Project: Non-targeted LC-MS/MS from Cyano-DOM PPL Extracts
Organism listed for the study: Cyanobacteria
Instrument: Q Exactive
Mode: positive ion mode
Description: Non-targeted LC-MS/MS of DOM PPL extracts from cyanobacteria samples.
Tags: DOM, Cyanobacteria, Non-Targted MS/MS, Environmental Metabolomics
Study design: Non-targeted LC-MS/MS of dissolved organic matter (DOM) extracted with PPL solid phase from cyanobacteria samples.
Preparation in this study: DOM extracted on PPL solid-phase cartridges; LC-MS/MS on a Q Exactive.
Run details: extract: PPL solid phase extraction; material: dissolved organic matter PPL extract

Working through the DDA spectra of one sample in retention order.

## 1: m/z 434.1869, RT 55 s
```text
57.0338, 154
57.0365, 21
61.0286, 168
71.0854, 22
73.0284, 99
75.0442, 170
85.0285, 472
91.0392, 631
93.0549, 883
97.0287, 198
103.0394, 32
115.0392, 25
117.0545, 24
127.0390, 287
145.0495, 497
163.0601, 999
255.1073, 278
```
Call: Likely formula C15H28O13 ([M+NH4]+, ion C15H32NO13+). Class: Glycerolipids.
Peak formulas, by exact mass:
m/z 57.0338 C3H5O+
m/z 61.0286 C2H5O2+
m/z 73.0284 C3H5O2+
m/z 75.0442 C3H7O2+
m/z 85.0285 C4H5O2+
m/z 91.0392 C3H7O3+
m/z 93.0549 C3H9O3+
m/z 97.0287 C5H5O2+
m/z 127.0390 C6H7O3+
m/z 145.0495 C6H9O4+
m/z 163.0601 C6H11O5+
m/z 255.1073 C9H19O8+
Possible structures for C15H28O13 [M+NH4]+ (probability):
0.09 OCC(O)COC1OC(COC2OC(CO)C(O)C(O)C2O)C(O)C(O)C1O
0.05 OCC1OC(OCC(O)COC2OC(CO)C(O)C(O)C2O)C(O)C(O)C1O
0.04 2-(D-glucopyranosyloxy)-3-hydroxypropyl D-galactopyranoside, OCC(COC1OC(CO)C(O)C(O)C1O)OC1OC(CO)C(O)C(O)C1O
0.82 none of these

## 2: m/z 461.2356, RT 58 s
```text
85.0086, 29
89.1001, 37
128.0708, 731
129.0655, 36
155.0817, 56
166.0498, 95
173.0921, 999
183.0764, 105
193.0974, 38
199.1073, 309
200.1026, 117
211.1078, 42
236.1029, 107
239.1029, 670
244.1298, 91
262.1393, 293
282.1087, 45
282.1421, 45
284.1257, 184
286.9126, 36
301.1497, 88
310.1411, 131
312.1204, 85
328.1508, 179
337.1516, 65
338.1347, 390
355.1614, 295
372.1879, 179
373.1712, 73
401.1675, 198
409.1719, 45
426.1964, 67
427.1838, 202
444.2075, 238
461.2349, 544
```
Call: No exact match. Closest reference: None-Aqm(NH2)A, CC(N)C(=O)NC(CCC(=O)NC(CCCC(N)C(N)=O)C(=O)NC(C)C(=O)O)C(N)=O ([M+H]+ 460.2514), shifted by +0.9840 (+O -HN). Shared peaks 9, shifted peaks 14. That gives C18H32N6O8 ([M+H]+). The formula is firmer than the structure.
Peak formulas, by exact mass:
m/z 128.0708 C6H10NO2+
m/z 155.0817 C7H11N2O2+
m/z 166.0498 C8H8NO3+
m/z 173.0921 C7H13N2O3+
m/z 183.0764 C8H11N2O3+
m/z 193.0974 C10H13N2O2+
m/z 199.1073 C9H15N2O3+
m/z 200.1026 C8H14N3O3+
m/z 236.1029 C11H14N3O3+
m/z 239.1029 C11H15N2O4+
m/z 244.1298 C10H18N3O4+
m/z 262.1393 C10H20N3O5+
m/z 284.1257 C14H20O6+•
m/z 301.1497 C12H21N4O5+
m/z 328.1508 C14H22N3O6+
m/z 337.1516 C15H21N4O5+
m/z 338.1347 C15H20N3O6+
m/z 355.1614 C15H23N4O6+
m/z 372.1879 C15H26N5O6+ (C3H7NO2 lost)
m/z 373.1712 C15H25N4O7+ (C3H8N2O lost)
m/z 401.1675 C16H25N4O8+ (C2H8N2 lost)
m/z 461.2349 C18H33N6O8+ precursor

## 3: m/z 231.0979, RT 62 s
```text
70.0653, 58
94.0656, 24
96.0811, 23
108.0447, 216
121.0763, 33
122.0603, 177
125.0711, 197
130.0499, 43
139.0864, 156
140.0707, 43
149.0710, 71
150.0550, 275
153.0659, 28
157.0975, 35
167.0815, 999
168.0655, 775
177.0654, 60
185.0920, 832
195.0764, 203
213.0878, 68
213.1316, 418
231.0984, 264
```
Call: Likely formula C9H14N2O5 ([M+H]+, ion C9H15N2O5+).
Peak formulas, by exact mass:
m/z 70.0653 C4H8N+
m/z 108.0447 C6H6NO+
m/z 122.0603 C7H8NO+
m/z 125.0711 C6H9N2O+
m/z 130.0499 C5H8NO3+
m/z 139.0864 C7H11N2O+ (C2H4O4 lost)
m/z 140.0707 C7H10NO2+ (C2H5NO3 lost)
m/z 149.0710 C8H9N2O+ (CH6O4 lost)
m/z 150.0550 C8H8NO2+ (CH7NO3 lost)
m/z 167.0815 C8H11N2O2+ (CH2O2 + H2O lost)
m/z 168.0655 C8H10NO3+ (CH5NO2 lost)
m/z 177.0654 C9H9N2O2+ (3 H2O lost)
m/z 185.0920 C8H13N2O3+ (CH2O2 lost)
m/z 195.0764 C9H11N2O3+ (2 H2O lost)
m/z 213.0878 C9H13N2O4+ (H2O lost)
m/z 231.0984 C9H15N2O5+ precursor

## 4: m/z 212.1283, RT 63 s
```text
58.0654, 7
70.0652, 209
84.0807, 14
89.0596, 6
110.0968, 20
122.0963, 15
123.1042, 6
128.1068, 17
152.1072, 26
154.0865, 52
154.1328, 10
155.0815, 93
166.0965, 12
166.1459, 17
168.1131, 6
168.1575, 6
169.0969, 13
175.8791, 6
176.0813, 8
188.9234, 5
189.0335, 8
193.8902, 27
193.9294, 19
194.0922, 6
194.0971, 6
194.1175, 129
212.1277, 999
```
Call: The ion is C11H18NO3+.
Peak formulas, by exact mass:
m/z 70.0652 C4H8N+
m/z 84.0807 C5H10N+
m/z 110.0968 C7H12N+
m/z 122.0963 C8H12N+ (C3H6O3 lost)
m/z 128.1068 C7H14NO+ (C4H4O2 lost)
m/z 152.1072 C9H14NO+ (C2H4O2 lost)
m/z 154.0865 C8H12NO2+ (C3H6O lost)
m/z 194.1175 C11H16NO2+ (H2O lost)
m/z 212.1277 C11H18NO3+ precursor

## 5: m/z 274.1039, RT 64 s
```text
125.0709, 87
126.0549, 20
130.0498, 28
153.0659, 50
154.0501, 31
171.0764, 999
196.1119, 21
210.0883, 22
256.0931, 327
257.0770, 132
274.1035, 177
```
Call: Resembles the [M+H]+ spectrum of Pyroglutamylglycine (O=C(O)CNC(=O)C1CCC(=O)N1, m/z 187.0713); the precursor differs by +C3H5NO2. (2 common, 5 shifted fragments) Likely C10H15N3O6, observed as [M+H]+. The link is tentative.
Peak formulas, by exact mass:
m/z 125.0709 C6H9N2O+
m/z 130.0498 C5H8NO3+
m/z 171.0764 C7H11N2O3+
m/z 210.0883 C9H12N3O3+ (CH2O2 + H2O lost)
m/z 256.0931 C10H14N3O5+ (H2O lost)
m/z 257.0770 C10H13N2O6+ (NH3 lost)
m/z 274.1035 C10H16N3O6+ precursor
